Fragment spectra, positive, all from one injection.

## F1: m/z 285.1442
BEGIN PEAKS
• 197.0916	0.214 (C9H13N2O3+ (loss of C4H8O2))
• 225.1230	0.033 (C11H17N2O3+ from *N=C1CC(O)(CO)CC(NC=CC)=C1OC)
• 226.1298	0.085 (C11H18N2O3+•)
• 239.1025	0.041 (C11H15N2O4+ (loss of C2H6O))
• 239.1369	0.027
• 241.0812	0.103 (C10H13N2O5+ (loss of C3H8))
• 267.1344	0.048 (C13H19N2O4+ (loss of H2O))
• 267.1762	0.059
• 270.1203	0.135 (C12H18N2O5+•)
• 285.1455	1.000 (C13H21N2O5+ (precursor))
END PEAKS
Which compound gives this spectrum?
Best structure, with high confidence: Palythene, CC=CNC1=C(OC)C(=NCC(=O)O)CC(O)(CO)C1 (C13H20N2O5, [M+H]+). RT = 39 s.
Candidates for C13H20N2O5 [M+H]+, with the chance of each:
0.93 Palythene, CC=CNC1=C(OC)C(=NCC(=O)O)CC(O)(CO)C1
0.07 none of these

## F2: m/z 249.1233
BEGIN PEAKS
• 127.0751	0.092 (C7H11O2+)
• 187.1225	0.036 (C12H15N2+ (loss of CH2O3))
• 188.0929	0.034
• 203.1175	0.088 (C12H15N2O+ (loss of CH2O2))
• 216.0889	0.058
• 231.1124	0.781 (C13H15N2O2+ (loss of H2O))
• 231.1465	0.110
• 249.1234	1.000 (C13H17N2O3+ (precursor))
END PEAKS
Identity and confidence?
Ion C13H17N2O3+, likely [M+H]+ of C13H16N2O3; structure open. RT = 40 s.
Candidates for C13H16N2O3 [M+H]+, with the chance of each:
0.05 Cc1c(N)c(O)c2c(C)c3n(c2c1O)CCC3O
0.05 Cc1c(CO)c2c(n1C)C(=O)C=C(N(C)C)C2=O
0.03 CC1=C(N2CC2)C(=O)C(CCO)=C(N2CC2)C1=O
0.87 none of these

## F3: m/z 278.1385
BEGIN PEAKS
• 216.1386	0.020 (C14H18NO+ (loss of CH2O3))
• 218.1177	0.012 (C13H16NO2+ (loss of C2H4O2))
• 232.1334	0.031 (C14H18NO2+ (loss of CH2O2))
• 240.9088	0.030
• 243.0855	0.020
• 260.0910	0.021
• 260.1270	0.064 (C15H18NO3+ (loss of H2O))
• 260.1648	0.021
• 261.1231	0.021
• 278.1387	1.000 (C15H20NO4+ (precursor))
END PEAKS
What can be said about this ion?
The ion is C15H20NO4+. RT = 46 s

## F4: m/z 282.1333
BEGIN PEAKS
• 149.0958	0.073 (C10H13O+)
• 151.0753	0.069 (C9H11O2+)
• 178.0859	0.103 (C10H12NO2+)
• 191.1064	0.047 (C12H15O2+ (loss of C2H5NO3))
• 194.1172	0.096 (C11H16NO2+ (loss of C3H4O3))
• 224.0915	0.110 (C11H14NO4+ (loss of C3H6O))
• 236.1275	0.241 (C13H18NO3+ (loss of CH2O2))
• 240.1229	0.048 (C12H18NO4+ (loss of C2H2O))
• 264.1202	0.047
• 282.1329	1.000 (C14H20NO5+ (precursor))
END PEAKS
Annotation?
Ion C14H20NO5+, likely [M+H]+ of C14H19NO5; structure open. RT = 46 s.
Candidates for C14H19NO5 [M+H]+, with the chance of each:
0.22 CC(=O)C=CC=C(C)C1CNC(C(=O)O)C1CC(=O)O (in silico)
0.78 none of these

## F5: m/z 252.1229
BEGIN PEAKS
• 83.0493	0.023 (C5H7O+)
• 104.1068	0.052 (C5H14NO+)
• 111.0439	0.083 (C6H7O2+)
• 124.0754	0.157 (C7H10NO+)
• 136.0615	0.030
• 210.9502	0.019
• 216.1021	0.018 (C13H14NO2+ (loss of 2 H2O))
• 234.0744	0.021
• 234.1116	0.104 (C13H16NO3+ (loss of H2O))
• 252.1226	1.000 (C13H18NO4+ (precursor))
END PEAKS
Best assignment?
The ion is C13H18NO4+. RT = 47 s

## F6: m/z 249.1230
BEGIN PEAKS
• 84.9596	0.061
• 166.8661	0.060
• 187.1225	0.076 (C12H15N2+ (loss of CH2O3))
• 203.1173	0.033 (C12H15N2O+ (loss of CH2O2))
• 216.9503	0.054
• 231.1132	0.221 (C13H15N2O2+ (loss of H2O))
• 231.1511	0.040
• 232.0963	0.031 (C13H14NO3+ (loss of NH3))
• 234.9601	0.047
• 249.1234	1.000 (C13H17N2O3+ (precursor))
END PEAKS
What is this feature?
Tentative composition C13H17N2O3+. RT = 48 s

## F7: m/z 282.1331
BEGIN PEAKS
• 149.0960	0.056 (C10H13O+)
• 151.0750	0.064 (C9H11O2+)
• 178.0858	0.109 (C10H12NO2+)
• 191.1053	0.032
• 194.1172	0.088 (C11H16NO2+ (loss of C3H4O3))
• 224.0916	0.091 (C11H14NO4+ (loss of C3H6O))
• 236.1275	0.213 (C13H18NO3+ (loss of CH2O2))
• 240.1222	0.042 (C12H18NO4+ (loss of C2H2O))
• 264.1221	0.036 (C14H18NO4+ (loss of H2O))
• 282.1323	1.000 (C14H20NO5+ (precursor))
END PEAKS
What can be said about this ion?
Ion C14H20NO5+, likely [M+H]+ of C14H19NO5; structure open. Class: Carboxylic acids and derivatives. RT = 53 s.
Candidates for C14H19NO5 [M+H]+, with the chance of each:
0.22 CC(=O)C=CC=C(C)C1CNC(C(=O)O)C1CC(=O)O (in silico)
0.78 none of these

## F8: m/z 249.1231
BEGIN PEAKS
• 158.0808	0.025 (C7H12NO3+ (loss of C6H5N))
• 187.1226	0.061 (C12H15N2+ (loss of CH2O3))
• 203.1190	0.040
• 205.1325	0.035 (C12H17N2O+ (loss of CO2))
• 231.0752	0.025
• 231.1127	0.318 (C13H15N2O2+ (loss of H2O))
• 231.1505	0.049
• 232.0952	0.036 (C13H14NO3+ (loss of NH3))
• 232.1324	0.025
• 249.1235	1.000 (C13H17N2O3+ (precursor))
END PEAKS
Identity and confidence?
The ion is C13H17N2O3+. RT = 54 s

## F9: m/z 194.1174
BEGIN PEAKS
• 95.0602	0.029
• 99.0439	0.034 (C5H7O2+ (loss of C6H9N))
• 107.0490	0.028 (C7H7O+ (loss of C4H9NO))
• 127.0388	0.032
• 135.0438	0.400 (C8H7O2+ (loss of C3H9N))
• 149.0705	0.037
• 170.9727	0.022
• 176.0687	0.025
• 176.1062	0.052 (C11H14NO+ (loss of H2O))
• 194.1172	1.000 (C11H16NO2+ (precursor))
END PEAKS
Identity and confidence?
The ion is C11H16NO2+. RT = 55 s.
Candidates, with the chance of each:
0.14 isoproterenol, CC(C)NCC(O)c1ccc(O)c(O)c1 as [M+H-H2O]+
0.06 2-phenyl-2-(propan-2-ylamino)acetic acid, CC(C)NC(C(=O)O)c1ccccc1 as [M+H]+
0.05 (4-carboxyphenyl)methyl-trimethylazanium, C[N+](C)(C)Cc1ccc(C(=O)O)cc1 as [M]+
0.04 2-phenyl-2-(propylamino)acetic acid, CCCNC(C(=O)O)c1ccccc1 as [M+H]+
0.71 none of these

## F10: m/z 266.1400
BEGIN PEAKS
• 124.0755	0.018 (C7H10NO+)
• 136.0615	0.025
• 178.0857	0.029 (C10H12NO2+ (loss of C4H8O2))
• 206.1176	0.018 (C12H16NO2+ (loss of C2H4O2))
• 220.0974	0.019 (C12H14NO3+ (loss of C2H6O))
• 220.1321	0.025 (C13H18NO2+ (loss of CH2O2))
• 248.0890	0.064
• 248.1268	0.081 (C14H18NO3+ (loss of H2O))
• 249.1228	0.018
• 266.1386	1.000 (C14H20NO4+ (precursor))
END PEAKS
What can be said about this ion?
The ion is C14H20NO4+. RT = 58 s

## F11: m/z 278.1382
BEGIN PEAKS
• 99.0438	0.016 (C5H7O2+)
• 124.0755	0.015 (C7H10NO+)
• 218.1178	0.013 (C13H16NO2+ (loss of C2H4O2))
• 225.0747	0.014
• 232.1320	0.028 (C14H18NO2+ (loss of CH2O2))
• 243.0846	0.019
• 260.0919	0.030
• 260.1265	0.039 (C15H18NO3+ (loss of H2O))
• 261.1248	0.019
• 278.1389	1.000 (C15H20NO4+ (precursor))
END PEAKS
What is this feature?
The ion is C15H20NO4+. RT = 58 s

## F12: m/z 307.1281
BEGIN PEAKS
• 245.1278	0.039 (C14H17N2O2+ (loss of CH2O3))
• 261.1227	0.027 (C14H17N2O3+ (loss of CH2O2))
• 271.1059	0.021 (C15H15N2O3+ (loss of 2 H2O))
• 275.1367	0.031
• 278.1489	0.051
• 289.0802	0.025
• 289.1173	0.160 (C15H17N2O4+ (loss of H2O))
• 289.1523	0.042
• 290.1025	0.028 (C15H16NO5+ (loss of NH3))
• 307.1288	1.000 (C15H19N2O5+ (precursor))
END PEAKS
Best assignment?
The ion is C15H19N2O5+. RT = 58 s

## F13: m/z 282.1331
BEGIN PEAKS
• 149.0957	0.062 (C10H13O+)
• 151.0753	0.063 (C9H11O2+)
• 178.0860	0.110 (C10H12NO2+)
• 191.1062	0.044 (C12H15O2+ (loss of C2H5NO3))
• 194.1171	0.087 (C11H16NO2+ (loss of C3H4O3))
• 224.0915	0.094 (C11H14NO4+ (loss of C3H6O))
• 236.1275	0.217 (C13H18NO3+ (loss of CH2O2))
• 240.1224	0.033 (C12H18NO4+ (loss of C2H2O))
• 264.1223	0.058 (C14H18NO4+ (loss of H2O))
• 282.1329	1.000 (C14H20NO5+ (precursor))
END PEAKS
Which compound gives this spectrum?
Ion C14H20NO5+, likely [M+H]+ of C14H19NO5; structure open. RT = 59 s.
Candidates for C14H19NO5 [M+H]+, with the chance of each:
0.22 CC(=O)C=CC=C(C)C1CNC(C(=O)O)C1CC(=O)O (in silico)
0.78 none of these

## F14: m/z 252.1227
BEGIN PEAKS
• 111.0439	0.056 (C6H7O2+)
• 124.0755	0.112 (C7H10NO+)
• 136.0615	0.053
• 176.1067	0.018 (C11H14NO+ (loss of C2H4O3))
• 177.1145	0.029 (C11H15NO+•)
• 206.1164	0.024 (C12H16NO2+ (loss of CH2O2))
• 216.1019	0.027 (C13H14NO2+ (loss of 2 H2O))
• 234.0757	0.031
• 234.1116	0.181 (C13H16NO3+ (loss of H2O))
• 252.1228	1.000 (C13H18NO4+ (precursor))
END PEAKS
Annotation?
The ion is C13H18NO4+. RT = 60 s

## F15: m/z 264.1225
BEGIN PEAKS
• 144.0652	0.288 (C6H10NO3+)
• 190.0706	0.036
• 200.1065	0.016 (C13H14NO+ (loss of CH2O2 + H2O))
• 202.1219	0.021 (C13H16NO+ (loss of CH2O3))
• 204.1017	0.018 (C12H14NO2+ (loss of C2H4O2))
• 218.1173	0.042 (C13H16NO2+ (loss of CH2O2))
• 220.1304	0.024
• 246.1110	0.130 (C14H16NO3+ (loss of H2O))
• 246.1514	0.030
• 264.1230	1.000 (C14H18NO4+ (precursor))
END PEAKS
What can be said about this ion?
The ion is C14H18NO4+. RT = 62 s

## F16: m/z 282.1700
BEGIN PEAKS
• 136.0616	0.056
• 149.0959	0.087 (C10H13O+)
• 151.0752	0.082 (C9H11O2+)
• 178.0858	0.137 (C10H12NO2+)
• 194.1172	0.109 (C11H16NO2+ (loss of C4H8O2))
• 224.0913	0.145 (C11H14NO4+ (loss of C4H10))
• 236.1275	0.289 (C13H18NO3+ (loss of C2H6O))
• 240.1219	0.063 (C12H18NO4+ (loss of C3H6))
• 264.1223	0.066
• 282.1693	1.000 (C15H24NO4+ (precursor))
END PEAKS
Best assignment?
The ion is C15H24NO4+. RT = 64 s

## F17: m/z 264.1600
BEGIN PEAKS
• 134.0811	0.016 (C5H12NO3+)
• 144.0652	0.291 (C6H10NO3+)
• 190.0704	0.040
• 200.1068	0.016 (C13H14NO+ (loss of C2H8O2))
• 204.1004	0.019
• 218.1167	0.036 (C13H16NO2+ (loss of C2H6O))
• 228.1021	0.021
• 246.1107	0.101
• 246.1503	0.014
• 264.1589	1.000 (C15H22NO3+ (precursor))
END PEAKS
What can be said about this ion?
The ion is C15H22NO3+. RT = 64 s

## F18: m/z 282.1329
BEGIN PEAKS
• 136.0614	0.045
• 149.0959	0.056 (C10H13O+)
• 151.0751	0.058 (C9H11O2+)
• 178.0858	0.108 (C10H12NO2+)
• 191.1063	0.044 (C12H15O2+ (loss of C2H5NO3))
• 194.1172	0.074 (C11H16NO2+ (loss of C3H4O3))
• 224.0914	0.096 (C11H14NO4+ (loss of C3H6O))
• 236.1275	0.220 (C13H18NO3+ (loss of CH2O2))
• 264.1212	0.062
• 282.1328	1.000 (C14H20NO5+ (precursor))
END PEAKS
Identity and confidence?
Ion C14H20NO5+, likely [M+H]+ of C14H19NO5; structure open. RT = 65 s.
Candidates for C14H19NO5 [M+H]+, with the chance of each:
0.22 CC(=O)C=CC=C(C)C1CNC(C(=O)O)C1CC(=O)O (in silico)
0.78 none of these

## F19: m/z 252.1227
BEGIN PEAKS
• 83.0491	0.022 (C5H7O+)
• 111.0439	0.075 (C6H7O2+)
• 124.0755	0.176 (C7H10NO+)
• 136.0616	0.022
• 192.1008	0.015 (C11H14NO2+ (loss of C2H4O2))
• 206.1172	0.016 (C12H16NO2+ (loss of CH2O2))
• 216.1016	0.014 (C13H14NO2+ (loss of 2 H2O))
• 234.0757	0.016
• 234.1119	0.127 (C13H16NO3+ (loss of H2O))
• 252.1225	1.000 (C13H18NO4+ (precursor))
END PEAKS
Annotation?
The ion is C13H18NO4+. RT = 66 s

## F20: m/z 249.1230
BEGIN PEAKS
• 187.1228	0.057 (C12H15N2+ (loss of CH2O3))
• 203.1185	0.048
• 203.1564	0.024
• 204.1225	0.026
• 205.1333	0.032 (C12H17N2O+ (loss of CO2))
• 231.0789	0.037
• 231.1127	0.263 (C13H15N2O2+ (loss of H2O))
• 231.1484	0.048
• 232.0965	0.033 (C13H14NO3+ (loss of NH3))
• 249.1239	1.000 (C13H17N2O3+ (precursor))
END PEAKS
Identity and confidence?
The ion is C13H17N2O3+. RT = 67 s
